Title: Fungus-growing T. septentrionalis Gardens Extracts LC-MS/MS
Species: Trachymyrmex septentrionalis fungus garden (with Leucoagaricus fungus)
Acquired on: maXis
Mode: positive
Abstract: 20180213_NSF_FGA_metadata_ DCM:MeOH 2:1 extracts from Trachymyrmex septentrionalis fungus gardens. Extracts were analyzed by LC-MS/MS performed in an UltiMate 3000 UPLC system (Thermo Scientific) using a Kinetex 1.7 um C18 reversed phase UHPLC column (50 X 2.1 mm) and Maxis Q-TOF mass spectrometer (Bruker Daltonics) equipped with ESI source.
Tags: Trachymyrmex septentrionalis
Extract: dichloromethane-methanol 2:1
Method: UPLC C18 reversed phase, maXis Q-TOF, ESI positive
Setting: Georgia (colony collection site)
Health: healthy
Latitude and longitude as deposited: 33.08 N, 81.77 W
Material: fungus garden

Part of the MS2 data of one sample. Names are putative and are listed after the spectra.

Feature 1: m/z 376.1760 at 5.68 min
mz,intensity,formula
105.033,279,C7H5O+ benzoyl
116.971,51,
120.080,29,
149.060,999,C9H9O2+
149.122,46,
150.067,106,C9H10O2+•
175.093,39,
207.018,32,
208.006,39,
234.992,30,
313.208,42,
317.069,38,
329.965,30,
331.225,30,
Feature 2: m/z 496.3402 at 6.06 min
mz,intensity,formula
104.108,261,C5H14NO+
124.999,116,
166.060,31,
183.999,21,
184.073,999,C5H15NO4P+
185.074,67,
193.083,22,
202.158,27,
258.117,23,
292.945,23,
313.276,98,
478.327,33,
479.348,22,
496.339,90,C24H51NO7P+ (precursor)
Feature 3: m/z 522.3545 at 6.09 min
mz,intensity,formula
171.064,45,C8H11O4+
180.091,44,
184.074,999,C5H15NO4P+
185.076,128,
187.018,38,
188.955,43,
248.987,49,
281.243,43,
331.143,50,
335.043,45,
335.193,38,
339.291,107,C21H39O3+
411.182,41,
517.993,38,
Feature 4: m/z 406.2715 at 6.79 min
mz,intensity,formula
103.053,63,C8H7+
135.083,56,
161.097,169,C11H13O+
169.990,89,
191.143,999,C13H19O+
192.149,232,
214.102,102,
215.099,54,
223.112,74,C16H15O+
238.016,59,
239.143,806,C17H19O+
255.140,109,
256.155,63,
333.152,65,
Feature 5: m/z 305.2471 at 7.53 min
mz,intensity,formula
107.084,391,C8H11+
133.103,261,
135.116,683,C10H15+
136.125,250,
149.136,397,
161.130,319,
163.149,282,C12H19+
175.147,328,C13H19+
177.166,502,
189.163,449,C14H21+
203.181,354,C15H23+
259.241,999,C19H31+ (loss of CH2O2)
260.246,354,
305.251,243,C20H33O2+ (precursor)
Feature 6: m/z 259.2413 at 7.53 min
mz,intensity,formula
95.084,102,
105.071,99,
109.104,170,
117.069,96,C9H9+
119.086,75,C9H11+
121.102,213,C9H13+
133.101,487,C10H13+
147.123,136,
149.136,97,
158.995,131,
163.151,77,
177.163,486,C13H21+ (loss of C6H10)
178.158,96,
189.163,999,C14H21+ (loss of C5H10)
Feature 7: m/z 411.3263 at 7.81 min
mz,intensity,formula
121.064,193,C8H9O+
130.072,72,
147.118,121,C11H15+
173.095,947,C12H13O+
174.102,105,
175.112,507,C12H15O+
191.108,999,C12H15O2+
192.110,210,
199.080,70,
213.127,101,C15H17O+
300.053,113,
323.238,70,C23H31O+ (loss of C5H12O)
393.321,214,
394.311,110,
Feature 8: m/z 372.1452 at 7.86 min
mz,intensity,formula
120.088,32,
121.065,132,C8H9O+
122.104,85,
149.096,195,C10H13O+
150.099,80,
166.985,168,C7H5NS2+•
167.993,149,C7H6NS2+
191.142,65,C13H19O+
260.020,390,C13H10NOS2+
261.027,84,
316.081,999,C17H18NOS2+ (loss of C4H8)
317.084,160,
318.085,96,
372.146,334,C21H26NOS2+ (precursor)
Feature 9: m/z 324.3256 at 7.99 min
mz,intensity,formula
242.247,999,C15H32NO+ (loss of C6H10)
243.249,210,
324.324,210,C21H42NO+ (precursor)
Feature 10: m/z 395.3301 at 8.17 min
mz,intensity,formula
155.085,254,C12H11+
157.098,496,
169.101,372,C13H13+
183.118,425,C14H15+
185.133,412,C14H17+
197.131,472,
199.150,267,C15H19+
209.131,270,
211.148,999,C16H19+
225.171,213,
251.180,429,C19H23+
253.195,464,C19H25+
293.226,280,C22H29+
377.321,419,C28H41+ (loss of H2O)
Feature 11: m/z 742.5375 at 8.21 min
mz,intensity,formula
164.010,57,C4H7NO4P+
166.168,59,
167.143,56,C11H19O+
184.078,63,
263.236,89,C18H31O+
265.254,127,C18H33O+
306.278,112,C20H36NO+
337.277,62,
598.475,70,
599.507,108,C39H67O4+
601.520,999,C39H69O4+
602.530,308,C35H73NO4P+
603.531,261,
739.484,55,
Feature 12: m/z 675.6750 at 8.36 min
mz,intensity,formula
185.082,24,
236.953,21,
256.263,184,C16H34NO+
257.266,33,
338.340,999,C22H44NO+
339.342,195,
340.345,29,
Feature 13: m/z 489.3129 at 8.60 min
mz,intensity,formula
121.101,63,C9H13+
153.091,55,
189.039,98,
241.194,55,C18H25+
265.065,689,
266.057,59,
321.082,101,
321.123,999,C17H22O4P+
322.127,236,
377.135,70,
377.186,997,C21H30O4P+
378.187,195,
409.141,85,
433.245,160,
Feature 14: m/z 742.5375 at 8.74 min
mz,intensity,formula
105.072,77,
135.109,93,
184.070,408,
207.170,80,
265.255,136,
306.275,87,
337.274,218,C21H37O3+
593.402,77,
593.425,76,
594.405,151,
599.485,127,
601.522,999,C39H69O4+
602.527,319,
603.533,483,C39H71O4+
Feature 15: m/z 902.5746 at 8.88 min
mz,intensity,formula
123.118,37,
188.093,64,C8H14NO4+
206.105,25,
220.038,125,
263.241,104,
264.241,41,
268.063,27,
286.072,33,
305.985,29,
337.273,36,
599.507,999,C39H67O4+
600.512,385,
601.517,86,
818.539,32,
Feature 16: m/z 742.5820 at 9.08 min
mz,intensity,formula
259.243,193,C19H31+
276.270,999,C19H34N+
277.273,223,
286.275,119,C17H36NO2+
290.282,48,C20H36N+
294.279,60,C19H36NO+
352.322,67,C22H42NO2+
382.332,122,C23H44NO3+
544.511,195,C36H66NO2+
545.515,61,
546.529,81,C36H68NO2+
562.517,88,C36H68NO3+
563.529,44,
601.526,46,
Feature 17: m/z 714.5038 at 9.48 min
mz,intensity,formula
123.119,209,
153.913,166,
173.133,787,C13H17+
174.139,446,
185.138,314,
207.186,167,
237.231,155,
255.207,240,
282.280,217,C18H36NO+
327.228,426,C15H36O5P+
497.288,167,C26H44NO6P+•
573.483,999,
574.485,279,
575.501,818,C37H67O4+
Feature 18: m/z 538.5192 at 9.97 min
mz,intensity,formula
95.081,94,
192.083,78,
196.208,155,C13H26N+
208.205,999,C14H26N+
209.208,179,
226.219,177,
236.246,136,
264.267,76,
282.277,291,C18H36NO+
283.292,91,
328.944,76,
339.076,81,
379.804,115,
426.802,111,
Feature 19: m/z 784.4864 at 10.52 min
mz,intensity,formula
124.089,218,
124.938,216,
156.075,161,
183.934,210,
184.072,999,
189.048,184,
208.016,212,C9H7NO3P+
313.256,155,
323.172,212,
504.250,392,C27H39NO6P+
616.587,205,
781.659,161,
782.555,169,
784.485,593,C45H71NO8P+ (precursor)
Feature 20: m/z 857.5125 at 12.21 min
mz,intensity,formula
216.920,24,
263.248,22,
265.008,52,C6H11NaO8P+
283.019,999,C6H13NaO9P+
284.020,77,
285.034,25,
415.209,23,
575.504,121,
576.507,67,
577.509,24,
597.483,52,
857.507,117,C43H79NaO13P+ (precursor)
Feature 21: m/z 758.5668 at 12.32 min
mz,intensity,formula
112.978,83,
124.996,104,
133.097,70,
135.053,83,
184.073,999,C5H15NO4P+
242.852,68,
341.026,69,
423.776,73,
530.618,66,
551.716,65,
575.505,312,C37H67O4+
607.541,67,C35H76O5P+
618.579,70,
621.479,91,

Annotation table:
1 (376.1760): Best structure, with high confidence: Triethylene glycol dibenzoate, O=C(OCCOCCOCCOC(=O)c1ccccc1)c1ccccc1 (C20H22O6, [M+NH4]+).
Possible structures for C20H22O6 [M+NH4]+ (probability): Triethylene glycol dibenzoate, O=C(OCCOCCOCCOC(=O)c1ccccc1)c1ccccc1: 0.94; not listed: 0.06
2 (496.3402): LPC 16:0, C24H50NO7P, [M+H]+; lysophosphatidylcholine by its class-specific fragments. Branching and the place of the chain on the backbone are not determined.
3 (522.3545): Ion formula C26H53NO7P+; adduct and structure open. Class: Glycerophospholipids.
4 (406.2715): Likely formula C27H32O2 ([M+NH4]+, ion C27H36NO2+).
5 (305.2471): Ion formula C20H33O2+; adduct and structure open.
6 (259.2413): Ion formula C19H31+; adduct and structure open.
7 (411.3263): Likely formula C28H42O2 ([M+H]+, ion C28H43O2+).
Possible structures (probability): C=C(CCC(C)C1CCC2C3=C(CCC21C)C1(C)CCC(O)CC1=CC3=O)C(C)C as [M+H]+ (in silico): 0.18; Ergosterol peroxide, CC(C)C(C)C=CC(C)C1CCC2C1(C)CCC1C23C=CC2(CC(O)CCC12C)OO3 as [M+H-H2O]+: 0.13; not listed: 0.69
8 (372.1452): Likely formula C21H25NOS2 ([M+H]+, ion C21H26NOS2+).
Possible structures for C21H25NOS2 [M+H]+ (probability): CC(C)(C)c1cc(Sc2nc3ccccc3s2)cc(C(C)(C)C)c1O (in silico): 0.10; CC(C)(C)c1cc(Sc2nc3ccccc3s2)c(O)c(C(C)(C)C)c1 (in silico): 0.06; not listed: 0.84
9 (324.3256): Likely formula C21H41NO ([M+H]+, ion C21H42NO+).
Possible structures for C21H41NO [M+H]+ (probability): CCCCCCCCCCCCCCC(=O)NC1CCCCC1 (in silico): 0.10; not listed: 0.90
10 (395.3301): Ion formula C28H43O+; adduct and structure open.
Possible structures (probability): Cerevisterol, CC(C)C(C)C=CC(C)C1CCC2C3=CC(O)C4(O)CC(O)CCC4(C)C3CCC21C as [M+H-2H2O]+: 0.31; ergosta-5,7,22,24(28)-tetraen-3beta-ol, C=C(C=CC(C)C1CCC2C3=CC=C4CC(O)CCC4(C)C3CCC21C)C(C)C as [M+H]+: 0.14; 2beta,3beta,12alpha-trihydroxyergosta-7,22-diene, CC(C)C(C)C=CC(C)C1CCC2C3=CCC4CC(O)C(O)CC4(C)C3CC(O)C21C as [M+H-2H2O]+: 0.06; not listed: 0.49
11 (742.5375): Ion formula C41H77NO8P+; adduct and structure open.
12 (675.6750): Ion formula C44H87N2O2+; adduct and structure open.
13 (489.3129): Likely formula C29H45O4P ([M+H]+, ion C29H46O4P+).
Possible structures for C29H45O4P [M+H]+ (probability): bis(2,4-ditert-butylphenyl) methyl phosphate, COP(=O)(Oc1ccc(C(C)(C)C)cc1C(C)(C)C)Oc1ccc(C(C)(C)C)cc1C(C)(C)C: 0.30; Cc1cc(C(C)(C)C)c(OP(=O)(O)Oc2ccc(C(C)(C)C)cc2C(C)(C)C)c(C(C)(C)C)c1 (in silico): 0.08; not listed: 0.62
14 (742.5375): Ion formula C41H77NO8P+; adduct and structure open.
15 (902.5746): Likely formula C47H84NO13P ([M+H]+, ion C47H85NO13P+).
Possible structures for C47H84NO13P [M+H]+ (probability): CCCCCC=CCC=CCCCCCCCC(=O)OCC(COP(=O)(O)OCCNCC1(O)OCC(O)C(O)C1O)OC(=O)CCCCCCCC=CCC=CCCCCC (in silico): 0.22; not listed: 0.78
16 (742.5820): Lipid HexCer 36:2;O3 (C42H79NO9, [M+H]+); chains and positions are not fixed.
17 (714.5038): PE 34:3, C39H72NO8P, [M+H]+; phosphatidylethanolamine by its class-specific fragments.
18 (538.5192): Ion formula C34H68NO3+; adduct and structure open. Class: Sphingolipids.
19 (784.4864): Formula only (level 4): ion C45H71NO8P+; adduct uncertain.
20 (857.5125): Likely formula C43H79O13P ([M+Na]+, ion C43H79NaO13P+).
21 (758.5668): Fragments are those of a phosphatidylcholine. Mass fits PC 34:2, C42H80NO8P, as [M+H]+.
